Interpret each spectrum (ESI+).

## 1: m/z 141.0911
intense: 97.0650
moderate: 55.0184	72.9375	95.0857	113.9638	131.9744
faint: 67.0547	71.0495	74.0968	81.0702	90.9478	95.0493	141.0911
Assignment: Composition C8H13O2+; not identified further. Confidence 0.99. It comes off at 35 s.
Peak formulas, by exact mass: m/z 55.0184 C3H3O+ (loss of C5H10O) | m/z 67.0547 C5H7+ (loss of C3H6O2) | m/z 71.0495 C4H7O+ (loss of C4H6O) | m/z 81.0702 C6H9+ (loss of C2H4O2) | m/z 95.0493 C6H7O+ (loss of C2H6O) | m/z 95.0857 C7H11+ (loss of CH2O2) | m/z 97.0650 C6H9O+ (loss of C2H4O) | m/z 141.0911 C8H13O2+ (precursor)

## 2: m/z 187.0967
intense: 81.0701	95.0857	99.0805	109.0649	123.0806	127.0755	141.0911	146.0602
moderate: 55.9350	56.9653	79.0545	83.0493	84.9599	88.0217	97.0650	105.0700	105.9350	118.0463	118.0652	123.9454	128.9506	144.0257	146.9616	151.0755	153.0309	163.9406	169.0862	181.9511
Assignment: Composition C9H15O4+; not identified further. Confidence 1.00. It comes off at 48 s.
Peak formulas, by exact mass: m/z 79.0545 C6H7+ | m/z 81.0701 C6H9+ | m/z 83.0493 C5H7O+ | m/z 95.0857 C7H11+ (loss of C2H4O4) | m/z 97.0650 C6H9O+ (loss of C3H6O3) | m/z 99.0805 C6H11O+ (loss of C3H4O3) | m/z 105.0700 C8H9+ (loss of CH6O4) | m/z 109.0649 C7H9O+ (loss of C2H6O3) | m/z 127.0755 C7H11O2+ (loss of C2H4O2) | m/z 141.0911 C8H13O2+ (loss of CH2O2) | m/z 151.0755 C9H11O2+ (loss of 2 H2O) | m/z 169.0862 C9H13O3+ (loss of H2O)

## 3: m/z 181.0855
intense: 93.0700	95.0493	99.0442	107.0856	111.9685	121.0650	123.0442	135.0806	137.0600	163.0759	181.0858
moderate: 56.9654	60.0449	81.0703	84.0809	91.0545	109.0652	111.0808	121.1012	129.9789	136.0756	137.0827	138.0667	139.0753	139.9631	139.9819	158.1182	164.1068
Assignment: Level 4: C10H13O3+. It comes off at 41 s.
Peak formulas, by exact mass: m/z 81.0703 C6H9+ | m/z 91.0545 C7H7+ (loss of C3H6O3) | m/z 93.0700 C7H9+ (loss of C3H4O3) | m/z 95.0493 C6H7O+ (loss of C4H6O2) | m/z 99.0442 C5H7O2+ (loss of C5H6O) | m/z 107.0856 C8H11+ (loss of C2H2O3) | m/z 109.0652 C7H9O+ (loss of C3H4O2) | m/z 111.0808 C7H11O+ (loss of C3H2O2) | m/z 121.0650 C8H9O+ (loss of C2H4O2) | m/z 123.0442 C7H7O2+ (loss of C3H6O) | m/z 135.0806 C9H11O+ (loss of CH2O2) | m/z 137.0600 C8H9O2+ (loss of C2H4O) | m/z 138.0667 C8H10O2+• | m/z 139.0753 C8H11O2+ (loss of C2H2O) | m/z 163.0759 C10H11O2+ (loss of H2O) | m/z 181.0858 C10H13O3+ (precursor)

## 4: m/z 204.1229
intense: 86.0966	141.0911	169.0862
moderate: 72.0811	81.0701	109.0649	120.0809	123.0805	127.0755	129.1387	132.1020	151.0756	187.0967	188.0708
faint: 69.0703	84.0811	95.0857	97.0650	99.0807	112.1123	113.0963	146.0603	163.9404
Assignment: Best ion formula, uncertain: C9H18NO4+. Confidence 0.53. It comes off at 47 s.
Peak formulas, by exact mass: m/z 69.0703 C5H9+ | m/z 81.0701 C6H9+ | m/z 95.0857 C7H11+ | m/z 97.0650 C6H9O+ | m/z 99.0807 C6H11O+ | m/z 109.0649 C7H9O+ (loss of C2H9NO3) | m/z 113.0963 C7H13O+ (loss of C2H5NO3) | m/z 127.0755 C7H11O2+ (loss of C2H7NO2) | m/z 141.0911 C8H13O2+ (loss of CH5NO2) | m/z 151.0756 C9H11O2+ (loss of 2 H2O + NH3) | m/z 169.0862 C9H13O3+ (loss of H2O + NH3) | m/z 187.0967 C9H15O4+ (loss of NH3)

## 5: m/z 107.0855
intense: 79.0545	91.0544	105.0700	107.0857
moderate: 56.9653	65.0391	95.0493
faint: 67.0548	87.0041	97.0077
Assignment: Composition C8H11+; not identified further. Confidence 1.00. It comes off at 48 s.
Peak formulas, by exact mass: m/z 65.0391 C5H5+ (loss of C3H6) | m/z 67.0548 C5H7+ (loss of C3H4) | m/z 79.0545 C6H7+ (loss of C2H4) | m/z 91.0544 C7H7+ (loss of CH4) | m/z 107.0857 C8H11+ (precursor)

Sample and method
Organism or sample type: Homo sapiens
Instrument: Q Exactive
Preparation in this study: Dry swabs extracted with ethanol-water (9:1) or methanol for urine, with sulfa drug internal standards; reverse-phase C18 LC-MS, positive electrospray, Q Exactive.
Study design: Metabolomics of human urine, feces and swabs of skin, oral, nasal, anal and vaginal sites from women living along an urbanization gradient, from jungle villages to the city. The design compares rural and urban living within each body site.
Clinical group: healthy
Extract: ethanol-water (9:1)
Material: vagina
Method: C18 positive ESI, Q Exactive
Dataset: Amerindians UrbanizationGradient
